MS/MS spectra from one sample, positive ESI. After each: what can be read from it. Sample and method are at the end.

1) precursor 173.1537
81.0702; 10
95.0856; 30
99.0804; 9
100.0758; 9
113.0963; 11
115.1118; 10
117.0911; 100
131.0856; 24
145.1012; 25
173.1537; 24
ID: Main product ions: 117.0911 C6H13O2+, 95.0856 C7H11+. Ion C10H21O2+, likely [M+H]+ of C10H20O2; structure open. Confidence 0.95. RT 422 s.

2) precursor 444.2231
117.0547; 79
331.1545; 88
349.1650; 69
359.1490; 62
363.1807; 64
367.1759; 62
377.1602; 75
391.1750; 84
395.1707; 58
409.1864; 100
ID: Fragments: 409.1864 C21H29O8+, 391.1750 C21H27O7+, 377.1602 C20H25O7+, 349.1650 C19H25O6+, 331.1545 C19H23O5+, 117.0547 C5H9O3+. Ion C21H34NO9+, likely [M+NH4]+ of C21H30O9; structure open. Confidence 0.98. RT 409 s.

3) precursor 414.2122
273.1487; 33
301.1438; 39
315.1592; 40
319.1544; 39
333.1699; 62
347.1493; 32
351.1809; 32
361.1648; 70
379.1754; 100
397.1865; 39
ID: Main product ions: 379.1754 C20H27O7+, 361.1648 C20H25O6+. Ion C20H32NO8+, likely [M+NH4]+ of C20H28O8; structure open. Confidence 0.95. RT 389 s.

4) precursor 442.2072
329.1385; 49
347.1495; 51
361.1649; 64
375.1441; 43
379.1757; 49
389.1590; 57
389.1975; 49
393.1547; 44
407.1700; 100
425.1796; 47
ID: Assigned ions: 407.1700 C21H27O8+, 389.1590 C21H25O7+, 361.1649 C20H25O6+. Ion C21H32NO9+, likely [M+NH4]+ of C21H28O9; structure open. Confidence 0.97. RT 403 s.

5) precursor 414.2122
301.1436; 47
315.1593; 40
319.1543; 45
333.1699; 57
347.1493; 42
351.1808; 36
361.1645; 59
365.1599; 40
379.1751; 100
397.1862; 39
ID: Main product ions: 379.1751 C20H27O7+, 361.1645 C20H25O6+, 347.1493 C19H23O6+, 333.1699 C19H25O5+, 319.1543 C18H23O5+, 301.1436 C18H21O4+. Ion C20H32NO8+, likely [M+NH4]+ of C20H28O8; structure open. Confidence 0.94. RT 413 s.

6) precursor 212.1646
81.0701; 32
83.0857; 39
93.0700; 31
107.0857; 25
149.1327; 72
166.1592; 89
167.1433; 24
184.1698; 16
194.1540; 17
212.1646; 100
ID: Fragments: 166.1592 C11H20N+, 149.1327 C11H17+, 107.0857 C8H11+, 93.0700 C7H9+, 83.0857 C6H11+, 81.0701 C6H9+. The ion is C12H22NO2+. Confidence 1.00. RT 400 s.

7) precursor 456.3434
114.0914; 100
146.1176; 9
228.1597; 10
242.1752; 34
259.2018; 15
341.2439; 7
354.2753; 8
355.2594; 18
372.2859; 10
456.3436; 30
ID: Assigned ions: 355.2594 C19H35N2O4+, 259.2018 C13H27N2O3+, 242.1752 C13H24NO3+, 114.0914 C6H12NO+. Ion C24H46N3O5+, likely [M+H]+ of C24H45N3O5; structure open. Likely class: Fatty Acyls. Confidence 0.98. RT 416 s.

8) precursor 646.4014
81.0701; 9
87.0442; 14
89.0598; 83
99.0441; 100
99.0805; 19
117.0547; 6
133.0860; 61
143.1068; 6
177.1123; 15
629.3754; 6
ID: Peaks explained: 99.0441 C5H7O2+, 89.0598 C4H9O2+. Ion C29H60NO14+, likely [M+NH4]+ of C29H56O14; structure open. Likely class: Carboxylic acids and derivatives. Confidence 0.98. RT 411 s.
Possible structures for C29H56O14 [M+NH4]+ (probability): C#CCOCCOCCOCCOCCOCCOCCOCCOCCOCCOCCOCCOCCOCCO (0.21) | not listed (0.79)

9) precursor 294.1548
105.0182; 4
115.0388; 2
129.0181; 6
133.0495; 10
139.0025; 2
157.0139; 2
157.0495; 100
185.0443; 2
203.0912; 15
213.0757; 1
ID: Main product ions: 203.0912 C9H15O5+, 157.0495 C7H9O4+, 133.0495 C5H9O4+, 129.0181 C5H5O4+. [M+NH4]+, C12H20O7, CCOC(=O)C(O)(CC(=O)OCC)CC(=O)OCC, Triethyl citrate [level 2]. Class: Organic acids and derivatives / Carboxylic acids and derivatives. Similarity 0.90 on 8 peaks. RT 419 s.

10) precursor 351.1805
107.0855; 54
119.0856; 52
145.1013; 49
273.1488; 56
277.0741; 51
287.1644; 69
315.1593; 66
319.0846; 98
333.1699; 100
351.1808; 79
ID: Fragment formulas: 333.1699 C19H25O5+, 315.1593 C19H23O4+, 287.1644 C18H23O3+, 273.1488 C17H21O3+, 119.0856 C9H11+, 107.0855 C8H11+. Ion C19H27O6+, likely [M+H]+ of C19H26O6; structure open. Confidence 0.94. RT 418 s.

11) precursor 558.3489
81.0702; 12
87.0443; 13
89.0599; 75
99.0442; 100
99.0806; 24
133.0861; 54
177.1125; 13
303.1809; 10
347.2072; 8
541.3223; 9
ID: Ion C25H52NO12+, likely [M+NH4]+ of C25H48O12; structure open. Confidence 0.98. RT 400 s.

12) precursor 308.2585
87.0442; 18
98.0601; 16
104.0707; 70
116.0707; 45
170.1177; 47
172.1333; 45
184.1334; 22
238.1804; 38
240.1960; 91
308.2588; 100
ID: Main product ions: 240.1960 C14H26NO2+, 104.0707 C4H10NO2+. The ion is C19H34NO2+. Confidence 1.00. RT 410 s.

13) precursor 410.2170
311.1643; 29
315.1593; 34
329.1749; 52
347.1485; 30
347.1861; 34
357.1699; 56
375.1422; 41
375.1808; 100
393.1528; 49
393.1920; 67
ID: Main product ions: 393.1920 C21H29O7+, 375.1808 C21H27O6+, 357.1699 C21H25O5+. Ion C21H32NO7+, likely [M+NH4]+ of C21H28O7; structure open. Confidence 0.99. RT 418 s.

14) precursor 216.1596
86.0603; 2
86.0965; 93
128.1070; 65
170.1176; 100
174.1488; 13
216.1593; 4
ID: Assigned ions: 170.1176 C9H16NO2+, 128.1070 C7H14NO+, 86.0965 C5H12N+. Best structure, with high confidence: Ethyl 3-(N-butylacetamido)propionate, CCCCN(CCC(=O)OCC)C(C)=O (C11H21NO3, [M+H]+). Likely class: Carboxylic acids and derivatives. Confidence 0.96. RT 422 s.
Possible structures for C11H21NO3 [M+H]+ (probability): Ethyl 3-(N-butylacetamido)propionate, CCCCN(CCC(=O)OCC)C(C)=O (0.96) | not listed (0.04)

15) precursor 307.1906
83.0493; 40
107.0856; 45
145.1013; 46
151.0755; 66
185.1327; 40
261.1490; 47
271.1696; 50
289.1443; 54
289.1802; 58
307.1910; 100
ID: Peaks explained: 289.1802 C18H25O3+, 271.1696 C18H23O2+, 151.0755 C9H11O2+. The ion is C18H27O4+. Confidence 1.00. RT 411 s.

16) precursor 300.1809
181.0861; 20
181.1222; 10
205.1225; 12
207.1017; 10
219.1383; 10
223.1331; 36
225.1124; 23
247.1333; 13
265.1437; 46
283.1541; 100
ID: Peaks explained: 283.1541 C15H23O5+, 265.1437 C15H21O4+. Ion C15H26NO5+, likely [M+NH4]+ of C15H22O5; structure open. Confidence 0.99. RT 402 s.

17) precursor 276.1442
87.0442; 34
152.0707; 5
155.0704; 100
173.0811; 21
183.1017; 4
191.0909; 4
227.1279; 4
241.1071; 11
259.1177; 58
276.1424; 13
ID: Main product ions: 259.1177 C12H19O6+, 155.0704 C8H11O3+, 87.0442 C4H7O2+. The ion is C12H22NO6+. Confidence 1.00. RT 419 s.

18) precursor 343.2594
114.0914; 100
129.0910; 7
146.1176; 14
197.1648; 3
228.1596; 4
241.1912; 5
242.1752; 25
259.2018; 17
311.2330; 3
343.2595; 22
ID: Assigned ions: 242.1752 C13H24NO3+, 114.0914 C6H12NO+. Ion C18H35N2O4+, likely [M+H]+ of C18H34N2O4; structure open. Likely class: Fatty Acyls. Confidence 1.00. RT 411 s.

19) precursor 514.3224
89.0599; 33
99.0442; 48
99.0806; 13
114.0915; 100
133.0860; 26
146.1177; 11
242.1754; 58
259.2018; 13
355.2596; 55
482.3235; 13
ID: Fragments: 242.1754 C13H24NO3+, 99.0442 C5H7O2+. The ion is C23H48NO11+. Confidence 0.97. RT 393 s.

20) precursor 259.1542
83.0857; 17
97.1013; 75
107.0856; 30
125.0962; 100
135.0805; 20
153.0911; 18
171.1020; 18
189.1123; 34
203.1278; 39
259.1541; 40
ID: Fragments: 203.1278 C10H19O4+, 189.1123 C9H17O4+, 125.0962 C8H13O+, 97.1013 C7H13+. The ion is C13H23O5+. Confidence 1.00. RT 390 s.

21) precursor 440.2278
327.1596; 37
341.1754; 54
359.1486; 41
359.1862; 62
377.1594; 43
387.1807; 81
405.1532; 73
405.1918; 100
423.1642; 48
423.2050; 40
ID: Fragment formulas: 405.1918 C22H29O7+, 387.1807 C22H27O6+, 359.1862 C21H27O5+, 341.1754 C21H25O4+. Ion C22H34NO8+, likely [M+NH4]+ of C22H30O8; structure open. Confidence 0.97. RT 396 s.

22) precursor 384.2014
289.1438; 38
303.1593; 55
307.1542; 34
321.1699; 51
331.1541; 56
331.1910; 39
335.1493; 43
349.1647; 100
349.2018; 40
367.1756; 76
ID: Assigned ions: 367.1756 C19H27O7+, 349.1647 C19H25O6+, 335.1493 C18H23O6+, 331.1541 C19H23O5+, 321.1699 C18H25O5+, 303.1593 C18H23O4+. Ion C19H30NO7+, likely [M+NH4]+ of C19H26O7; structure open. Confidence 0.97. RT 420 s.

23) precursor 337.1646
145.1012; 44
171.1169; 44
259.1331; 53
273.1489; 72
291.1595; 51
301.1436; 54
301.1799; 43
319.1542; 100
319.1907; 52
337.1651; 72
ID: Fragments: 319.1542 C18H23O5+, 301.1436 C18H21O4+, 273.1489 C17H21O3+. The ion is C18H25O6+. Confidence 1.00. RT 420 s.

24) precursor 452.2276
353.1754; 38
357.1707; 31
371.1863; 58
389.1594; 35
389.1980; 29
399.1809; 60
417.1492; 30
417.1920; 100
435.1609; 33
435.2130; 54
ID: Fragments: 417.1920 C23H29O7+, 399.1809 C23H27O6+. Ion C23H34NO8+, likely [M+NH4]+ of C23H30O8; structure open. Confidence 0.96. RT 395 s.

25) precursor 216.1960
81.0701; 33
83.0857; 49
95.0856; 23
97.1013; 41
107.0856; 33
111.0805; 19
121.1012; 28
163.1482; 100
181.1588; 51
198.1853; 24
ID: Main product ions: 181.1588 C12H21O+, 163.1482 C12H19+, 97.1013 C7H13+, 83.0857 C6H11+. The ion is C12H26NO2+. Confidence 1.00. RT 409 s.

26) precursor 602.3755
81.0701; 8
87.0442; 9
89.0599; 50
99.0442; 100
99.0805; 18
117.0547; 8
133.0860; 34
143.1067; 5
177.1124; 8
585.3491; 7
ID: Main product ions: 133.0860 C6H13O3+, 99.0442 C5H7O2+, 89.0599 C4H9O2+. Ion C27H56NO13+, likely [M+NH4]+ of C27H52O13; structure open. Confidence 0.99. RT 404 s.

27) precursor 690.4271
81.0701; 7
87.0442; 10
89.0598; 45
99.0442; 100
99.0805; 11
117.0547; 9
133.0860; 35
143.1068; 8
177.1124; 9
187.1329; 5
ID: Ion C31H64NO15+, likely [M+NH4]+ of C31H60O15; structure open. Likely class: Organooxygen compounds. Confidence 0.99. RT 421 s.
Possible structures for C31H60O15 [M+NH4]+ (probability): C#CCOCCOCCOCCOCCOCCOCCOCCOCCOCCOCCOCCOCCOCCOCCO (0.19) | C=CC(=O)OCCOCCOCCOCCOCCOCCOCCOCCOCCOCCOCCOCCOCCOCC (0.06) | not listed (0.75)

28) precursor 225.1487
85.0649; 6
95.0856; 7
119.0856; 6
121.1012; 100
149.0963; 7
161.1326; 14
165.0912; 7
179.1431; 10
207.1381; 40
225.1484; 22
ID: Fragment formulas: 207.1381 C13H19O2+, 179.1431 C12H19O+, 161.1326 C12H17+, 121.1012 C9H13+. Ion C13H21O3+, likely [M+H]+ of C13H20O3; structure open. Confidence 0.93. RT 403 s.

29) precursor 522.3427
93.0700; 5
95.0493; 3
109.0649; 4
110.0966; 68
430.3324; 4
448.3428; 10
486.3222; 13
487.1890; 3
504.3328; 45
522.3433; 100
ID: Fragments: 504.3328 C29H46NO6+, 486.3222 C29H44NO5+, 448.3428 C27H46NO4+, 110.0966 C7H12N+. The ion is C29H48NO7+. Confidence 1.00. RT 396 s.

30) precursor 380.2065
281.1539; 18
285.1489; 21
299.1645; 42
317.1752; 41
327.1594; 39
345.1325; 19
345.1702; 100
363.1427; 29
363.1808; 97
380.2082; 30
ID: Peaks explained: 363.1808 C20H27O6+, 345.1702 C20H25O5+, 317.1752 C19H25O4+, 299.1645 C19H23O3+. The ion is C20H30NO6+. Confidence 1.00. RT 417 s.

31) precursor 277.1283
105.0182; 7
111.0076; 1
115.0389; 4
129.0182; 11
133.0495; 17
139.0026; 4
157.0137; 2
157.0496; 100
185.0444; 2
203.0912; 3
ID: Fragments: 157.0496 C7H9O4+, 133.0495 C5H9O4+. Triethyl citrate, C12H20O7, [M+H]+, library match (level 2). SMILES CCOC(=O)CC(O)(CC(=O)OCC)C(=O)OCC Isomers are not excluded. Compound class: Organic acids and derivatives > Carboxylic acids and derivatives. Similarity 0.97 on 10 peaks. RT 418 s.

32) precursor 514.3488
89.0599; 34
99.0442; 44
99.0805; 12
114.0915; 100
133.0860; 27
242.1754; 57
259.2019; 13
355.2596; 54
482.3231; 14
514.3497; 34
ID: Fragment formulas: 355.2596 C19H35N2O4+, 242.1754 C13H24NO3+, 114.0915 C6H12NO+. Ion C26H48N3O7+, likely [M+H]+ of C26H47N3O7; structure open. Likely class: Fatty Acyls. Confidence 0.99. RT 393 s.
Possible structures for C26H47N3O7 [M+H]+ (probability): COC(=O)CCCCCNC(=O)CCCCCNC(=O)CCCCCNC(=O)CCCCC(=O)OC (0.44) | not listed (0.56)

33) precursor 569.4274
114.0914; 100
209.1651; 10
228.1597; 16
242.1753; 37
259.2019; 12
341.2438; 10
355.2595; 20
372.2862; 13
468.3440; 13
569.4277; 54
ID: Fragment formulas: 355.2595 C19H35N2O4+, 242.1753 C13H24NO3+, 114.0914 C6H12NO+. Ion C30H57N4O6+, likely [M+H]+ of C30H56N4O6; structure open. Likely class: Fatty Acyls. Confidence 0.99. RT 420 s.
Possible structures for C30H56N4O6 [M+H]+ (probability): CCCCC(=O)NCCCCCC(=O)NCCCCCC(=O)NCCCCCC(=O)NCCCCCC(=O)OC (in silico) (0.14) | not listed (0.86)

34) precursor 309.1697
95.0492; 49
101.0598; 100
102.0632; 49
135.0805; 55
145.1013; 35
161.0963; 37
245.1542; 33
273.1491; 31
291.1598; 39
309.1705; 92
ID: Assigned ions: 291.1598 C17H23O4+, 135.0805 C9H11O+, 101.0598 C5H9O2+, 95.0492 C6H7O+. Ion C17H25O5+, likely [M+H]+ of C17H24O5; structure open. Confidence 0.82. RT 391 s.

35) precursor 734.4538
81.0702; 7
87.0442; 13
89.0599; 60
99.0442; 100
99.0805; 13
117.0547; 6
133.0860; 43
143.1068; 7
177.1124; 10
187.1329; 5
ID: Fragment formulas: 99.0442 C5H7O2+, 89.0599 C4H9O2+. Ion C33H68NO16+, likely [M+NH4]+ of C33H64O16; structure open. Confidence 0.97. RT 423 s.

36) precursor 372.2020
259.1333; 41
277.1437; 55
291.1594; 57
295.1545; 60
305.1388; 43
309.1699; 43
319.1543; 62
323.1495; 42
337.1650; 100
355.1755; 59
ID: Peaks explained: 337.1650 C18H25O6+, 319.1543 C18H23O5+. Ion C18H30NO7+, likely [M+NH4]+ of C18H26O7; structure open. Confidence 0.95. RT 402 s.

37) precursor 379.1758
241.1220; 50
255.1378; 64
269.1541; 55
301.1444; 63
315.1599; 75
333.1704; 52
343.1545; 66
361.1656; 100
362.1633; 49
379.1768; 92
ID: Main product ions: 361.1656 C20H25O6+, 343.1545 C20H23O5+, 315.1599 C19H23O4+, 255.1378 C17H19O2+. The ion is C20H27O7+. Confidence 1.00. RT 397 s.

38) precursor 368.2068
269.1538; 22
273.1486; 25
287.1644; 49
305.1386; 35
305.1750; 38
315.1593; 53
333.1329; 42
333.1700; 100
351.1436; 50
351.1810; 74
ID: Ion C19H30NO6+, likely [M+NH4]+ of C19H26O6; structure open. Confidence 1.00. RT 406 s.

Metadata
Source given for the study: environmental samples
Mass spectrometer: Q Exactive
Study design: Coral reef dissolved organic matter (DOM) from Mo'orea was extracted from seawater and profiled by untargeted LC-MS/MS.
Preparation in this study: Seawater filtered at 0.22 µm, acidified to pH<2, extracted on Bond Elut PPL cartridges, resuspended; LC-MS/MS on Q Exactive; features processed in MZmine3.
Setting: coral reef, Mo'orea
Material: seawater DOM (PPL extract)
Method: Q Exactive LC-MS/MS, PPL extract
Title: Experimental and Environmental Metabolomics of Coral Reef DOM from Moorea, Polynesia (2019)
